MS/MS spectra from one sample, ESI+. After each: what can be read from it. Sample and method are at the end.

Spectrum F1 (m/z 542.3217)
dominant [>30%]	483.2479 [C23H41NaO7P+ (C3H9N lost)] / 484.2512
intermediate [5-30%]	86.0958 [C5H12N+] / 104.1062 [C5H14NO+] / 146.9812 [C2H5NaO4P+] / 184.0727 / 337.2731 [C21H37O3+] / 485.2598 [C23H43NaO7P+ (C3H7N lost)] / 542.3187 [C26H50NNaO7P+ precursor]
minor [<5%]	105.1104 / 337.2058 / 338.2789 / 359.2579 / 439.2222
Assignment: Likely formula C26H50NO7P ([M+Na]+, ion C26H50NNaO7P+). It comes off at 6.8 min.

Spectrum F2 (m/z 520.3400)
dominant [>30%]	184.0726 [C5H15NO4P+]
intermediate [5-30%]	104.1064 [C5H14NO+] / 124.9996 [C2H6O4P+] / 185.0756 / 520.3395 [C26H51NO7P+ precursor]
minor [<5%]	86.0960 [C5H12N+] / 105.1104 / 166.0623 / 258.1104 / 337.2733 / 502.3290 [C26H49NO6P+ (H2O lost)] / 503.3321
Assignment: Level 3: LPC 18:2 | C26H50NO7P | [M+H]+. It comes off at 6.8 min.

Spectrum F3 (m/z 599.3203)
dominant [>30%]	339.2891 [C21H39O3+]
intermediate [5-30%]	98.9836 [H4O4P+] / 155.0093 [C3H8O5P+] / 340.2943
minor [<5%]	95.0849 / 121.1004 / 135.1161 / 173.0197 [C3H10O6P+] / 247.2426 / 261.0356 / 265.2535 / 317.0626 / 335.0737 / 341.2966
Assignment: Likely formula C27H51O12P ([M+H]+, ion C27H52O12P+). Class: Glycerophospholipids. It comes off at 7.0 min.

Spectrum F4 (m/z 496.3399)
dominant [>30%]	184.0726 [C5H15NO4P+]
intermediate [5-30%]	104.1065 [C5H14NO+] / 124.9991 [C2H6O4P+] / 185.0768 / 478.3292 [C24H49NO6P+ (H2O lost)] / 496.3389 [C24H51NO7P+ precursor]
minor [<5%]	86.0956 [C5H12N+] / 105.1103 / 166.0623 / 258.1076 / 313.2736 [C19H37O3+ (C5H14NO4P lost)] / 314.2753 / 479.3335
Assignment: LPC 16:0, C24H50NO7P, [M+H]+; lysophosphatidylcholine by its class-specific fragments. The spectrum gives chain length, not branching or attachment site. It comes off at 7.0 min.

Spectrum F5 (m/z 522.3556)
dominant [>30%]	184.0726 [C5H15NO4P+]
intermediate [5-30%]	104.1063 [C5H14NO+] / 124.9991 [C2H6O4P+] / 185.0763 / 522.3550 [C26H53NO7P+ precursor]
minor [<5%]	86.0960 [C5H12N+] / 105.1092 / 166.0624 / 258.1098 / 339.2890 / 504.3457 / 505.3499
Assignment: lysophosphatidylcholine; LPC 18:1; C26H52NO7P; [M+H]+. It comes off at 7.1 min.

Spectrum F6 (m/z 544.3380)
dominant [>30%]	104.1065 [C5H14NO+] / 485.2641 [C23H43NaO7P+ (C3H9N lost)]
intermediate [5-30%]	146.9807 [C2H5NaO4P+] / 339.2903 [C24H37N+•] / 486.2669 / 544.3359 [C26H52NNaO7P+ precursor]
minor [<5%]	86.0960 / 176.9954 / 184.0706 / 340.2949 / 361.2740 / 441.2386 / 487.2708 / 504.3445
Assignment: Likely formula C26H52NO7P ([M+Na]+, ion C26H52NNaO7P+). It comes off at 7.1 min.

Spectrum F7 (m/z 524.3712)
dominant [>30%]	184.0730 [C5H15NO4P+]
intermediate [5-30%]	86.0965 [C5H12N+] / 104.1067 [C5H14NO+] / 185.0766 / 353.2991 / 506.3620 / 524.3699 [C26H55NO7P+ precursor]
minor [<5%]	124.9976 / 164.9230 / 166.0586 / 258.1041 / 341.3121
Assignment: Lipid: LPC 18:0 (C26H54NO7P, [M+H]+). It comes off at 7.6 min.

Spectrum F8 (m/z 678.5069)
dominant [>30%]	184.0726 [C5H15NO4P+]
intermediate [5-30%]	185.0750 / 200.9528 / 226.9520 / 237.1112 [C13H17O4+] / 336.9274 / 385.2394
Assignment: phosphatidylcholine; PC 28:0; C36H72NO8P; [M+H]+. Sum composition; the individual chains are not resolved. It comes off at 9.2 min.

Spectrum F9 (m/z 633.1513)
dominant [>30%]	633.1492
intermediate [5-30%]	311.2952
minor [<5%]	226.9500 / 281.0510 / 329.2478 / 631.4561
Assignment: Unknown. It comes off at 9.4 min.

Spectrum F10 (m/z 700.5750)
dominant [>30%]	184.0729 / 264.2674 [C18H34N+]
intermediate [5-30%]	158.9625 / 216.9246 / 226.9535 / 252.2690 / 265.2713 / 282.2803 / 346.7839 / 502.5021 / 520.5120 / 682.5599 [C40H76NO7+ (H2O lost)]
minor [<5%]	80.9463 / 200.9506
Assignment: Level 3: HexCer 18:1;O2/16:0 | C40H77NO8 | [M+H]+. It comes off at 10.3 min.

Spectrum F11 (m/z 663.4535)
dominant [>30%]	439.2028 [C26H32O4P+] / 495.2650 [C30H40O4P+ (C12H24 lost)] / 496.2683 / 551.3282 [C34H48O4P+ (C8H16 lost)] / 607.3930
intermediate [5-30%]	158.9629 / 226.9504 / 311.2954 / 383.1440 / 440.2006 / 497.2756 / 552.3323 / 608.3956 [C38H57O4P+•] / 663.4525 [C42H64O4P+ precursor]
Assignment: Putatively Tris(2,4-di-tert-butylphenyl)phosphate (C42H63O4P, [M+H]+): CC(C)(C)c1ccc(OP(=O)(Oc2ccc(C(C)(C)C)cc2C(C)(C)C)Oc2ccc(C(C)(C)C)cc2C(C)(C)C)c(C(C)(C)C)c1. It comes off at 11.6 min.

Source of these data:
Source given for the study: food metagenome
MS platform: maXis
This injection: method: C18 RP-UHPLC maXis positive; material: ready-to-use supplementary food; extract: methanol
Dataset: Peanut powders and RUSF
